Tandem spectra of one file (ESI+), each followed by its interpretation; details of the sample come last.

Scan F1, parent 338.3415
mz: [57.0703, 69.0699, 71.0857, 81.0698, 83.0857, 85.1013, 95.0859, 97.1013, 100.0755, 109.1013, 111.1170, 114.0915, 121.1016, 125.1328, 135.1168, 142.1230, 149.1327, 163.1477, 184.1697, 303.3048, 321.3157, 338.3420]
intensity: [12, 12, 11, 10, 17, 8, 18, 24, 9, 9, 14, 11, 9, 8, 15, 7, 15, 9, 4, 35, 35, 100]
ion: ["C4H9+", "C5H9+", "C5H11+", "C6H9+", "C6H11+", "C6H13+", "C7H11+", "C7H13+", "C5H10NO+", "C8H13+", "C8H15+", "C6H12NO+", "C9H13+", "C9H17+", "C10H15+", "C8H16NO+", "C11H17+", "C12H19+", "C11H22NO+", "C22H39+", "C22H41O+", "C22H44NO+ (precursor)"]
Assignment: Lipid FA 22:1 amide (C22H43NO, [M+H]+), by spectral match.

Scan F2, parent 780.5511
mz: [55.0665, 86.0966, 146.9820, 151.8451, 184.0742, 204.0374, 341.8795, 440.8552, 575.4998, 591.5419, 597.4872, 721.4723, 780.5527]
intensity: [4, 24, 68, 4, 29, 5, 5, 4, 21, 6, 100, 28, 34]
ion: [null, "C5H12N+", "C2H5NaO4P+", null, null, null, null, null, "C35H68NaO4+", null, null, null, "C42H80NNaO8P+ (precursor)"]
Assignment: C42H80NNaO8P+; most likely C42H80NO8P as [M+Na]+. No structure assigned. Confidence 0.97.

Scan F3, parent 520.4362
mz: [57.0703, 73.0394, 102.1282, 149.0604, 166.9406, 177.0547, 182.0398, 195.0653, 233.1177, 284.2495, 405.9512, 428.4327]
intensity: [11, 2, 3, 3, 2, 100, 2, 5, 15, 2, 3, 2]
ion: ["C4H9+", null, null, null, null, "C10H9O3+", null, "C10H11O4+", "C14H17O3+", null, null, null]
Assignment: C32H58NO4+; most likely C32H54O4 as [M+NH4]+. No structure assigned. Confidence 0.97.

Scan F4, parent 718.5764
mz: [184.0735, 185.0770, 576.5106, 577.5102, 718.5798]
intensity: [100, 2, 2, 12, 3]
ion: ["C5H15NO4P+", null, null, null, "C40H81NO7P+ (precursor)"]
Assignment: ether phosphatidylcholine; PC O-32:1; C40H80NO7P; [M+H]+.

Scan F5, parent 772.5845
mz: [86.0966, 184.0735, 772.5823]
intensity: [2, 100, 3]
ion: [null, "C5H15NO4P+", "C43H83NO8P+ (precursor)"]
Assignment: C43H83NO8P+; most likely C43H82NO8P as [M+H]+. No structure assigned. Confidence 0.99.

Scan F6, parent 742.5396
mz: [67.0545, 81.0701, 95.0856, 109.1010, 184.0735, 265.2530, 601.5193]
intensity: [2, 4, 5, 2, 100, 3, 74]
ion: [null, null, "C7H11+", null, "C5H15NO4P+", null, "C39H69O4+"]
Assignment: Composition C41H77NO8P+; not identified further. Confidence 1.00.

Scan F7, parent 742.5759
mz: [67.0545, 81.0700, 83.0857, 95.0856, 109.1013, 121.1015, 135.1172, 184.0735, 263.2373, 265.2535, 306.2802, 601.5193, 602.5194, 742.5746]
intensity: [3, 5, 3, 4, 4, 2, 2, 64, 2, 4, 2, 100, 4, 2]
ion: [null, "C6H9+", null, "C7H11+", null, null, null, "C5H15NO4P+", null, null, null, "C39H69O4+", null, "C42H81NO7P+ (precursor)"]
Assignment: ether phosphatidylcholine; PC O-34:3; C42H80NO7P; [M+H]+.

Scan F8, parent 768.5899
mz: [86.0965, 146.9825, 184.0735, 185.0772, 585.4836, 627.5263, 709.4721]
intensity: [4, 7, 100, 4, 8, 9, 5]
ion: [null, null, "C5H15NO4P+", null, null, null, null]
Assignment: [M+H]+ of PC O-36:4, C44H82NO7P. Confidence 0.91.

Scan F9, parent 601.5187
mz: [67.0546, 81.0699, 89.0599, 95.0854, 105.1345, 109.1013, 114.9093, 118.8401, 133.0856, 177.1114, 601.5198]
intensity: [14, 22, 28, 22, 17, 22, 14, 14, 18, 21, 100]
ion: ["C5H7+", "C6H9+", null, "C7H11+", null, "C8H13+", null, null, null, null, "C37H70NaO4+ (precursor)"]
Assignment: Composition C37H70NaO4+; not identified further. Another ion of the same compound would help confirm this. Confidence 0.95.

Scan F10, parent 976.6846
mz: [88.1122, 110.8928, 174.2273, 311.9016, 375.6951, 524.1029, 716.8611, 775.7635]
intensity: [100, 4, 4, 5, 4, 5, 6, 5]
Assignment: Unassigned.

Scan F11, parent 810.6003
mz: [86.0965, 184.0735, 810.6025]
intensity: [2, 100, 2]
ion: [null, "C5H15NO4P+", "C46H85NO8P+ (precursor)"]
Assignment: [M+H]+ of PC 38:4, C46H84NO8P. Confidence 0.98.

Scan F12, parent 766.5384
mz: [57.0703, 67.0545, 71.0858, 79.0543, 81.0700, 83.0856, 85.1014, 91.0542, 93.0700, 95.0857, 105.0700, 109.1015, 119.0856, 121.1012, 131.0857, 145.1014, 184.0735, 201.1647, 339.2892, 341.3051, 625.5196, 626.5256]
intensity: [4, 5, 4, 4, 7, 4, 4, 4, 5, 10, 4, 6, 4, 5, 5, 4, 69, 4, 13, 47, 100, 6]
ion: [null, "C5H7+", null, null, "C6H9+", "C6H11+", null, null, "C7H9+", "C7H11+", "C8H9+", "C8H13+", null, "C9H13+", "C10H11+", null, "C5H15NO4P+", null, "C21H39O3+", "C21H41O3+", "C41H69O4+", null]
Assignment: Composition C43H77NO8P+; not identified further. Confidence 1.00.

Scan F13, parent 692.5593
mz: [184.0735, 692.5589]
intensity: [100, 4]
ion: ["C5H15NO4P+", "C38H79NO7P+ (precursor)"]
Assignment: [M+H]+ of PC O-30:0, C38H78NO7P. Confidence 0.98.

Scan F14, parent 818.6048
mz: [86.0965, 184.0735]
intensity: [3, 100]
ion: [null, "C5H15NO4P+"]
Assignment: Level 3: PC O-40:7 | C48H84NO7P | [M+H]+.

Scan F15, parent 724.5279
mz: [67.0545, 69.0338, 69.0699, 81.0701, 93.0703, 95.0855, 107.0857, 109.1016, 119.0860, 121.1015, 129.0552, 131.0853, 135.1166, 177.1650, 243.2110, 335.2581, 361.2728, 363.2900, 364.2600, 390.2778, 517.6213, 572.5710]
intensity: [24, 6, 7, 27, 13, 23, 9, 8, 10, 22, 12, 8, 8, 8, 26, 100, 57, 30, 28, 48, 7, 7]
ion: ["C5H7+", "C4H5O+", "C5H9+", "C6H9+", "C7H9+", "C7H11+", "C8H11+", "C8H13+", "C9H11+", "C9H13+", "C6H9O3+", "C10H11+", "C10H15+", null, "C18H27+", "C21H35O3+", "C23H37O3+", "C23H39O3+", "C18H39NO4P+", null, null, null]
Assignment: C41H75NO7P+; most likely C41H74NO7P as [M+H]+. No structure assigned. Confidence 0.97.

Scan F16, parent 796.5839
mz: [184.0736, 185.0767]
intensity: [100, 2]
ion: ["C5H15NO4P+", null]
Assignment: Composition C45H83NO8P+; not identified further. Confidence 0.92.

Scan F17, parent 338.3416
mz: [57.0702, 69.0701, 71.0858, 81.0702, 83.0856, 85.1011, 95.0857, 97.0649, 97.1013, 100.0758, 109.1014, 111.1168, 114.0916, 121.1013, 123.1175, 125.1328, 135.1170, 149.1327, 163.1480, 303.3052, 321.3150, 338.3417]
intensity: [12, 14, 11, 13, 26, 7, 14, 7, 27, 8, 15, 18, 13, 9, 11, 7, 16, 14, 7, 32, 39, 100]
ion: ["C4H9+", "C5H9+", "C5H11+", "C6H9+", "C6H11+", "C6H13+", "C7H11+", "C6H9O+", "C7H13+", "C5H10NO+", "C8H13+", "C8H15+", "C6H12NO+", "C9H13+", "C9H15+", "C9H17+", "C10H15+", "C11H17+", "C12H19+", "C22H39+", "C22H41O+", "C22H44NO+ (precursor)"]
Assignment: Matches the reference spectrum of FA 22:1 amide: C22H43NO, ion [M+H]+.

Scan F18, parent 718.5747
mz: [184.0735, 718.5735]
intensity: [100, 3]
ion: ["C5H15NO4P+", "C40H81NO7P+ (precursor)"]
Assignment: C40H81NO7P+; most likely C40H80NO7P as [M+H]+. No structure assigned. Confidence 0.98.

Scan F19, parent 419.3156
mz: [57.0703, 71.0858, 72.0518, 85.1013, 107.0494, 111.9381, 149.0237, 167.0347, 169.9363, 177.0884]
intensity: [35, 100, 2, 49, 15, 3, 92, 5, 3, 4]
ion: ["C4H9+", "C5H11+", null, "C6H13+", "C7H7O+", null, "C8H5O3+", "C8H7O4+", null, null]
Assignment: Level 4: C26H43O4+.

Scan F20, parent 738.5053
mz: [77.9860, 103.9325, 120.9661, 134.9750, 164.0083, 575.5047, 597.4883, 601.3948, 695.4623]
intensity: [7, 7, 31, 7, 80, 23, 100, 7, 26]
ion: [null, null, null, null, "C2H8NNaO4P+", "C37H67O4+", null, null, "C37H69NaO8P+"]
Assignment: C39H74NNaO8P+; most likely C39H74NO8P as [M+Na]+. No structure assigned. Confidence 0.93.

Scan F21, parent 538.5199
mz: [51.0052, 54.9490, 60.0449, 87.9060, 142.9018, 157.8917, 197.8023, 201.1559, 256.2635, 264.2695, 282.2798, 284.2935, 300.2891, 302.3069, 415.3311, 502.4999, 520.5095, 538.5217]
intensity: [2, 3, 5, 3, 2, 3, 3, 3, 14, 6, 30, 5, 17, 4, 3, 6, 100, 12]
ion: [null, null, "C2H6NO+", null, null, null, null, null, "C16H34NO+", "C18H34N+", "C18H36NO+", null, "C18H38NO2+", null, null, "C34H64NO+", "C34H66NO2+", "C34H68NO3+ (precursor)"]
Assignment: C34H68NO3+; most likely C34H67NO3 as [M+H]+. No structure assigned. Likely class: Sphingolipids. Confidence 1.00.

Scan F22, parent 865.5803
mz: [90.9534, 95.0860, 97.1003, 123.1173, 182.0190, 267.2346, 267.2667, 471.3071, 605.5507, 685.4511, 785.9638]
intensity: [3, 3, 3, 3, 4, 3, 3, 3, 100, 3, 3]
ion: [null, null, null, null, null, null, null, null, "C39H73O4+", null, null]
Assignment: [M+H]+ of PI 36:1, C45H85O13P. Confidence 0.94.

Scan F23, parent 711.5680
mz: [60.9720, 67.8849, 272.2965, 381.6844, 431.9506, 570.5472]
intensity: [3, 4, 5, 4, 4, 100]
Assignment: No confident match or formula.

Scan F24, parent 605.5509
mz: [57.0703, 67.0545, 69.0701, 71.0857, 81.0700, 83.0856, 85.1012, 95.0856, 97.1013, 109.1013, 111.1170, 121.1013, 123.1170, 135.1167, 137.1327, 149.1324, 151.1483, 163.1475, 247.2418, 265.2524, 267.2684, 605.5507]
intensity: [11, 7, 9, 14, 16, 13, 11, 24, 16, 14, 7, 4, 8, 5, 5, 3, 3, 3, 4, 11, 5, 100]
ion: ["C4H9+", "C5H7+", "C5H9+", "C5H11+", "C6H9+", "C6H11+", "C6H13+", "C7H11+", "C7H13+", "C8H13+", "C8H15+", "C9H13+", "C9H15+", "C10H15+", "C10H17+", "C11H17+", "C11H19+", "C12H19+", "C18H31+", "C18H33O+", "C18H35O+", "C39H73O4+ (precursor)"]
Assignment: Composition C39H73O4+; not identified further. Likely class: Glycerolipids. Confidence 1.00.

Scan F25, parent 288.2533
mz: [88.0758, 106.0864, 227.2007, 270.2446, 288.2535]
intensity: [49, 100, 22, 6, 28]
ion: ["C4H10NO+", "C4H12NO2+", "C14H27O2+", null, "C16H34NO3+ (precursor)"]
Assignment: Lauryl diethanolamide, C16H33NO3, [M+H]+, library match (level 2). SMILES C(CC)CCCCCCCCC(=O)N(CCO)CCO Chain, branch and double-bond positions are not determined.

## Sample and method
Organism: Homo sapiens
Acquired on: Thermo Q Exactive Orbitrap
Sample: method: positive polarity, reversed-phase C18; strain: LNCaP AI; material: LNCaP AI cells; extract: butanol-methanol (1:1); chromatography: Reversed phase; Acquity CSH C18 (100 x 2.1mm, 1.7um)
Study: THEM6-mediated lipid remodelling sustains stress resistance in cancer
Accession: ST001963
